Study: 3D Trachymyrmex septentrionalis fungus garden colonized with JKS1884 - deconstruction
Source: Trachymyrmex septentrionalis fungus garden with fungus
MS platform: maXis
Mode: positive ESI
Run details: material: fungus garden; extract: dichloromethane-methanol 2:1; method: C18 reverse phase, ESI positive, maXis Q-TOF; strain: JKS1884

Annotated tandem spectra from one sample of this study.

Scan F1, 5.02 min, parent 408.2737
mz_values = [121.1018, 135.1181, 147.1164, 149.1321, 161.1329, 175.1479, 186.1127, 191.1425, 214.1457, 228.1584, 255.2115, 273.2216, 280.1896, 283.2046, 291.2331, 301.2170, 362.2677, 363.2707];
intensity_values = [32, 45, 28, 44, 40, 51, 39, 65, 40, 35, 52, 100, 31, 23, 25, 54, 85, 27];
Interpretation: Ion C23H38NO5+, likely [M+H]+ of C23H37NO5; structure open. (p = 0.97).
Chance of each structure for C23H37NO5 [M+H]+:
C=C1CCC2C(C)(C(=O)O)CCCC2(C)C1CCC(C)CC(=O)NC(C)C(=O)O (in silico): 0.09
C=C1CCC2C(C)(C(=O)NC(C)C(=O)O)CCCC2(C)C1CCC(C)CC(=O)O (in silico): 0.03
none of these: 0.88

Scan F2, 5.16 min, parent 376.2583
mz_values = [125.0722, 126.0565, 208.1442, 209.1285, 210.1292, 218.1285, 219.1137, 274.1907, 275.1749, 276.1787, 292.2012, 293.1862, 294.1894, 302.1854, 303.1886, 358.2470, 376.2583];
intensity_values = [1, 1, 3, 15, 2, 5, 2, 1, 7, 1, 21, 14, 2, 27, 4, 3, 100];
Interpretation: Ion formula C21H34N3O3+; adduct and structure open. (p = 0.94)

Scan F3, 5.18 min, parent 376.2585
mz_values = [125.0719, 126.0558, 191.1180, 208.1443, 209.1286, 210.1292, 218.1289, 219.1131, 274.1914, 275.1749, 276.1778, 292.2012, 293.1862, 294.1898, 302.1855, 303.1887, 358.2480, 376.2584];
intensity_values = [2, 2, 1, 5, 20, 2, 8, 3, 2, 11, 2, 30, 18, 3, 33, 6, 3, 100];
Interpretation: Ion formula C21H34N3O3+; adduct and structure open. (p = 0.94)

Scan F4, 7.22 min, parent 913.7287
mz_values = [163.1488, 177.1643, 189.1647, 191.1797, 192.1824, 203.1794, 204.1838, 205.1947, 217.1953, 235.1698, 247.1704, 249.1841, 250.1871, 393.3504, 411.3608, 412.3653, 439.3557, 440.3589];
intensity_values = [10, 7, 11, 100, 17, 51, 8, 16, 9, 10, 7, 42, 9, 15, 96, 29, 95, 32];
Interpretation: Ion formula C60H97O6+; adduct and structure open. (p = 0.96)

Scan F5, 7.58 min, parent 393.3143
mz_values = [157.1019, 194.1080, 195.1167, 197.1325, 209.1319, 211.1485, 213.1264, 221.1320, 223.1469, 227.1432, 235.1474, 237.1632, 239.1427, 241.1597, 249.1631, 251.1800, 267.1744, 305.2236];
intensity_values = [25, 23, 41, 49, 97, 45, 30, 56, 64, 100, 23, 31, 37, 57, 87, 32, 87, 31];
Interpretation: Ion formula probably C28H41O+. (p = 0.80)

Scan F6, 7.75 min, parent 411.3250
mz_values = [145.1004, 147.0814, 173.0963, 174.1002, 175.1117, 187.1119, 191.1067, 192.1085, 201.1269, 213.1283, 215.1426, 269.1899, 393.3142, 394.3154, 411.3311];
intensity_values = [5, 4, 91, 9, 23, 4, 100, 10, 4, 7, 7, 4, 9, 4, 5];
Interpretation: Ion formula C28H43O2+; adduct and structure open. (p = 1.00)

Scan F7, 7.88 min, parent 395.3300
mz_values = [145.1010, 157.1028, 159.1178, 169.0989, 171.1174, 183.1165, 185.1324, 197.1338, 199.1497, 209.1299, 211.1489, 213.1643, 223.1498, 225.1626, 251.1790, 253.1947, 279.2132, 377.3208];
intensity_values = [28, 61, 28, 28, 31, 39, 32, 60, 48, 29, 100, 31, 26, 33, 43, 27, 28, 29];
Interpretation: Ion formula C28H43O+; adduct and structure open. (p = 1.00).
Chance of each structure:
Cerevisterol, CC(C)C(C)C=CC(C)C1CCC2C3=CC(O)C4(O)CC(O)CCC4(C)C3CCC21C as [M+H-2H2O]+: 0.17
ergosta-5,7,22,24(28)-tetraen-3beta-ol, C=C(C=CC(C)C1CCC2C3=CC=C4CC(O)CCC4(C)C3CCC21C)C(C)C as [M+H]+: 0.14
2beta,3beta,12alpha-trihydroxyergosta-7,22-diene, CC(C)C(C)C=CC(C)C1CCC2C3=CCC4CC(O)C(O)CC4(C)C3CC(O)C21C as [M+H-2H2O]+: 0.06
none of these: 0.63

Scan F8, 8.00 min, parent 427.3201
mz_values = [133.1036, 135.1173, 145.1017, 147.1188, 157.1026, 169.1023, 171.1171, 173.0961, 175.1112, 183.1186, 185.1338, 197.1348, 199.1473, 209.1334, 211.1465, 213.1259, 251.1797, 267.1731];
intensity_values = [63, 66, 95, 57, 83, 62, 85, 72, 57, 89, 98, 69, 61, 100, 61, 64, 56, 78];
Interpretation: Ion formula C28H43O3+; adduct and structure open. (p = 1.00)

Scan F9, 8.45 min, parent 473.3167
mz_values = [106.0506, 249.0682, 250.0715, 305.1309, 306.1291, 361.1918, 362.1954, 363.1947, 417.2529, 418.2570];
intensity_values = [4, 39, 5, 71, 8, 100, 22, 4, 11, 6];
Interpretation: Ion C29H46O3P+, likely [M+H]+ of C29H45O3P; structure open. Class: Benzene and substituted derivatives. (p = 0.94).
Chance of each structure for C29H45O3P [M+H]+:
CC(C)(C)c1ccc(OP(C)(=O)Oc2ccc(C(C)(C)C)cc2C(C)(C)C)c(C(C)(C)C)c1: 0.25
bis(2,4-ditert-butylphenyl) methyl phosphite, COP(Oc1ccc(C(C)(C)C)cc1C(C)(C)C)Oc1ccc(C(C)(C)C)cc1C(C)(C)C: 0.14
Cc1cc(C(C)(C)C)c(OP(O)Oc2ccc(C(C)(C)C)cc2C(C)(C)C)c(C(C)(C)C)c1: 0.11
none of these: 0.50

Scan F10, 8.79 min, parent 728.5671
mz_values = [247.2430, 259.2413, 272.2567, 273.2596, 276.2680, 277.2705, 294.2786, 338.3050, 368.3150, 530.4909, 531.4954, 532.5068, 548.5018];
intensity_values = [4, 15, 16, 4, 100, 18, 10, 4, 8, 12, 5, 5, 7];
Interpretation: [M+H]+ of HexCer 35:2;O3, C41H77NO9. (p = 0.96)

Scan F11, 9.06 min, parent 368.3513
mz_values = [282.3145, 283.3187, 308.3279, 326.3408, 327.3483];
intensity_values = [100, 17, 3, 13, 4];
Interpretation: Ion formula C23H46NO2+; adduct and structure open. (p = 0.99)

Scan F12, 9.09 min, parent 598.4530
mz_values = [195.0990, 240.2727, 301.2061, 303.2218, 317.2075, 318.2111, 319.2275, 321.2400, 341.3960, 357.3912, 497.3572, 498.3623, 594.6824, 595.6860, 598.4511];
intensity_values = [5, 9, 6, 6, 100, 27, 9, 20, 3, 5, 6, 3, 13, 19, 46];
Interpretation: No confident match or formula.

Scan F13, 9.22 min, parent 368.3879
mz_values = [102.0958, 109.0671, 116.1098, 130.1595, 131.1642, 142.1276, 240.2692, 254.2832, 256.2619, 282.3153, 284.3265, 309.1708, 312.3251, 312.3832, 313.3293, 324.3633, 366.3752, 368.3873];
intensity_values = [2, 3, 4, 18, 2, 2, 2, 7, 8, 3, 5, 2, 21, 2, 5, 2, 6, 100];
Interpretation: Ion formula C24H50NO+; adduct and structure open. (p = 0.93).
Chance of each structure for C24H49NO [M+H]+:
N,N-dibutylhexadecanamide, CCCCCCCCCCCCCCCC(=O)N(CCCC)CCCC: 0.05
N-(2-methylheptan-2-yl)hexadecanamide, CCCCCCCCCCCCCCCC(=O)NC(C)(C)CCCCC: 0.05
none of these: 0.90

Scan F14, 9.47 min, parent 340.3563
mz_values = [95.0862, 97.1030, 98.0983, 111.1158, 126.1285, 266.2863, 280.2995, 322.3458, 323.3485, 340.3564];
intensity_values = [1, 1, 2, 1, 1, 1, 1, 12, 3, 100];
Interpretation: Ion C22H46NO+, likely [M+H]+ of C22H45NO; structure open. (p = 0.91).
Chance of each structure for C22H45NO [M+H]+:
2-[[(Z)-icos-11-enyl]amino]ethanol, CCCCCCCCC=CCCCCCCCCCCNCCO: 0.28
3-(nonadec-1-enylamino)propan-1-ol, CCCCCCCCCCCCCCCCCC=CNCCCO: 0.06
CCCCCCCCCCCCCCCCC1CCC(O)C(C)N1 (in silico): 0.03
none of these: 0.63

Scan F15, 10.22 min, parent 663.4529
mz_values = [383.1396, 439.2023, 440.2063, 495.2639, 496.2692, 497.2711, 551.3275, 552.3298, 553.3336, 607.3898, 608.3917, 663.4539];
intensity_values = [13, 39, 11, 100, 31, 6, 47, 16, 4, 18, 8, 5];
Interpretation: Level 2: Tris(2,4-di-tert-butylphenyl)phosphate | C42H63O4P | [M+H]+ | CC(C)(C)c1ccc(OP(=O)(Oc2ccc(C(C)(C)C)cc2C(C)(C)C)Oc2ccc(C(C)(C)C)cc2C(C)(C)C)c(C(C)(C)C)c1

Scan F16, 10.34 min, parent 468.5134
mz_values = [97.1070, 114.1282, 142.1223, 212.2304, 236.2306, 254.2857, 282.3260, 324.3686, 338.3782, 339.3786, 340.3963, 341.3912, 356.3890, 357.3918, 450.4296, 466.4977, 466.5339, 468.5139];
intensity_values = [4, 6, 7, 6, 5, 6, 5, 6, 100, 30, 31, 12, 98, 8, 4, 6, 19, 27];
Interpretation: Ion formula C31H66NO+; adduct and structure open. (p = 0.97)
